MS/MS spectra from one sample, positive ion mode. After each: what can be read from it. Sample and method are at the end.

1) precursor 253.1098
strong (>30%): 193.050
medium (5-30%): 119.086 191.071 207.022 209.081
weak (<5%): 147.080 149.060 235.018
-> No annotation. Retention time: 2.8 min.

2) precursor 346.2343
strong (>30%): 102.091 [C5H12NO+] 130.123 [C7H16NO+] 154.123 [C9H16NO+] 171.149 [C9H19N2O+]
medium (5-30%): 85.065 [C5H9O+] 95.086 [C7H11+] 112.112 [C7H14N+] 137.096 [C9H13O+] 172.133 [C9H18NO2+] 189.160 [C9H21N2O2+] 245.149 [C11H21N2O4+] 328.223 [C16H30N3O4+ (H2O lost)]
weak (<5%): 87.056 93.070 109.101 [C8H13+] 168.102 175.108 186.113 227.140 228.123 256.190
-> Likely formula C16H31N3O5 ([M+H]+, ion C16H32N3O5+). (p = 0.91). Retention time: 2.6 min.

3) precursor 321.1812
strong (>30%): 128.107 [C7H14NO+]
medium (5-30%): 86.097 [C5H12N+] 162.092 [C10H12NO+] 208.097 [C11H14NO3+] 321.182 [C17H25N2O4+ precursor]
weak (<5%): 100.112 120.081 [C8H10N+] 144.081 166.086 275.175 [C16H23N2O2+ (CH2O2 lost)]
-> Likely formula C17H24N2O4 ([M+H]+, ion C17H25N2O4+). (p = 0.94). Retention time: 2.6 min.
Ranked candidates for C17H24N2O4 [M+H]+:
14% CC(=O)NC(CC(C)C)C(=O)NC(Cc1ccccc1)C(=O)O
86% other

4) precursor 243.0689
strong (>30%): 167.053 [C9H11OS+ (C2H4O3 lost)] 225.058 [C11H13O3S+ (H2O lost)]
medium (5-30%): 193.032 [C10H9O2S+ (CH6O2 lost)] 199.079 [C10H15O2S+ (CO2 lost)]
weak (<5%): 105.070 133.065 191.070 211.042
-> Likely formula C11H14O4S ([M+H]+, ion C11H15O4S+). (p = 0.99). Retention time: 2.9 min.
Ranked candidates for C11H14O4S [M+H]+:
44% COC(=CC(=O)O)C1=C(C)SC(C)CC1=O
18% COC(=CC(=O)O)C1=C(C)SC(=O)CC1C
3% 3,4-diethyl-5-methoxycarbonylthiophene-2-carboxylic acid, CCc1c(C(=O)O)sc(C(=O)OC)c1CC
35% other

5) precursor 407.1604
strong (>30%): 117.070 [C9H9+] 118.065 [C8H8N+] 156.081 [C11H10N+] 158.097 [C11H12N+] 188.071 [C11H10NO2+] 202.086 [C12H12NO2+] 203.070 [C12H11O3+]
medium (5-30%): 103.054 [C8H7+] 129.070 [C10H9+] 141.070 [C11H9+] 146.060 [C9H8NO+] 160.076 [C10H10NO+] 164.071 [C9H10NO2+] 174.092 [C11H12NO+] 184.075 [C12H10NO+] 185.060 [C12H9O2+] 206.081 [C11H12NO3+]
weak (<5%): 86.097 91.054 [C7H7+] 100.040 104.050 119.050 120.081 157.065 159.081 220.098 246.128 407.161 [C23H23N2O5+ precursor]
-> The ion is C23H23N2O5+. Another ion of the same compound would help confirm this. (p = 0.94). Retention time: 2.7 min.

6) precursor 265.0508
strong (>30%): 221.061 [C10H14NaO2S+ (CO2 lost)]
medium (5-30%): 265.051 [C11H14NaO4S+ precursor]
-> Likely formula C11H14O4S ([M+Na]+, ion C11H14NaO4S+). Another ion of the same compound would help confirm this. (p = 0.92). Retention time: 2.9 min.

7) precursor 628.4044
strong (>30%): 86.097 [C5H12N+] 256.166 [C12H22N3O3+] 327.204 [C15H27N4O4+]
medium (5-30%): 143.082 [C6H11N2O2+] 157.134 [C8H17N2O+] 185.129 [C9H17N2O2+] 211.144 [C11H19N2O2+] 299.208 [C14H27N4O3+] 302.206 373.242 [C12H33N6O7+] 384.226 412.294 440.288 [C21H38N5O5+]
weak (<5%): 115.087 189.123 [C8H17N2O3+] 282.183 284.161 344.112 369.248 395.268 497.307 [C23H41N6O6+] 541.598 604.943
-> Likely formula C29H53N7O8 ([M+H]+, ion C29H54N7O8+). (p = 0.99). Retention time: 2.8 min.

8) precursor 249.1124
strong (>30%): 189.091 [C12H13O2+ (C2H4O2 lost)] 231.102 [C14H15O3+ (H2O lost)] 249.112 [C14H17O4+ precursor]
medium (5-30%): 147.081 [C10H11O+] 161.096 [C11H13O+ (C3H4O3 lost)] 203.106 [C13H15O2+ (CH2O2 lost)] 213.091 [C14H13O2+ (2 H2O lost)]
weak (<5%): 107.049 125.060 [C7H9O2+] 143.086 [C11H11+] 150.111 157.101 161.060 [C10H9O2+ (C4H8O2 lost)] 171.080 [C12H11O+ (C2H6O3 lost)] 185.097 [C13H13O+ (CH2O2 + H2O lost)] 203.070 [C12H11O3+ (C2H6O lost)]
-> The ion is C14H17O4+. (p = 1.00). Retention time: 2.8 min.

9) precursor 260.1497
strong (>30%): 84.045 [C4H6NO+] 95.086 [C7H11+] 130.050 [C5H8NO3+] 148.061 [C5H10NO4+]
medium (5-30%): 102.055 [C4H8NO2+]
weak (<5%): 86.097 113.096 [C7H13O+] 190.954 260.149 [C12H22NO5+ precursor]
-> Likely formula C12H21NO5 ([M+H]+, ion C12H22NO5+). (p = 0.99). Retention time: 2.8 min.
Ranked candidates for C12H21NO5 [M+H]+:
13% CC(C)CCCC(=O)NC(CCC(=O)O)C(=O)O (in silico)
4% Glu-C7:0, CCCCCCC(=O)NC(CCC(=O)O)C(=O)O (in silico)
3% CCC(C)CCC(=O)NC(CCC(=O)O)C(=O)O (in silico)
80% other

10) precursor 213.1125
strong (>30%): 213.112 [C11H17O4+ precursor]
medium (5-30%): 123.044 [C7H7O2+ (C4H10O2 lost)] 141.055 [C7H9O3+ (C4H8O lost)] 195.102 [C11H15O3+ (H2O lost)]
weak (<5%): 93.070 95.049 95.086 [C7H11+] 99.044 107.086 109.028 [C6H5O2+] 117.070 [C9H9+ (C2H8O4 lost)] 125.096 135.080 [C9H11O+ (C2H6O3 lost)] 153.055 [C8H9O3+ (C3H8O lost)]
-> Likely formula C11H16O4 ([M+H]+, ion C11H17O4+). (p = 0.98). Retention time: 2.7 min.
Ranked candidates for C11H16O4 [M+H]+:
24% 5-(1-hydroxybutyl)-4-methoxy-6-methyl-2H-pyran-2-one, CCCC(O)c1c(OC)cc(=O)oc1C
4% CCCC(O)Cc1cc(OC)cc(=O)o1 (in silico)
72% other

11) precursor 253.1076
strong (>30%): 193.050 [C10H9O4+ (C3H8O lost)]
medium (5-30%): 119.086 [C9H11+] 191.070 [C11H11O3+ (C2H6O2 lost)] 209.081 [C11H13O4+ (C2H4O lost)]
weak (<5%): 123.081 147.081 [C10H11O+] 149.060
-> Likely formula C13H16O5 ([M+H]+, ion C13H17O5+). Likely class: Organooxygen compounds. (p = 0.99). Retention time: 2.8 min.
Ranked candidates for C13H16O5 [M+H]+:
50% 4-(3-hydroxybutanoyl)-3-methoxy-5-methylbenzoic acid, COc1cc(C(=O)O)cc(C)c1C(=O)CC(C)O
3% Pyrenochaetic acid E, COc1cc(C(=O)O)cc(C)c1C(=O)CCCO
47% other

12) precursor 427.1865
strong (>30%): 120.081 [C8H10N+] 156.081 [C11H10N+] 158.097 [C11H12N+] 162.092 [C10H12NO+] 202.086 [C12H12NO2+] 203.071 [C12H11O3+]
medium (5-30%): 103.054 [C8H7+] 117.070 [C9H9+] 118.065 [C8H8N+] 129.070 [C10H9+] 141.070 [C11H9+] 174.092 [C11H12NO+] 184.077 [C12H10NO+] 185.060 [C12H9O2+] 187.076 [C12H11O2+] 188.071 [C11H10NO2+] 190.087 [C11H12NO2+] 204.102 [C12H14NO2+] 206.081 [C11H12NO3+]
weak (<5%): 84.081 104.050 115.054 143.086 164.071 [C9H10NO2+] 166.087 169.065 [C12H9O+] 176.107 409.177 [C23H25N2O5+ (H2O lost)]
-> Likely formula C23H26N2O6 ([M+H]+, ion C23H27N2O6+). (p = 0.97). Retention time: 2.8 min.

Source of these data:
Organism or sample type: Bacillus subtilis
MS platform: Q Exactive
Study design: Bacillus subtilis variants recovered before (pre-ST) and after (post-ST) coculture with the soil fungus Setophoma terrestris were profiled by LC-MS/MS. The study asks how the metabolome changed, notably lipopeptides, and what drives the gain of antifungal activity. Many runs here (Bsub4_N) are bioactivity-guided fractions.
Project: Bacillus-Fungus interaction IV
Keywords: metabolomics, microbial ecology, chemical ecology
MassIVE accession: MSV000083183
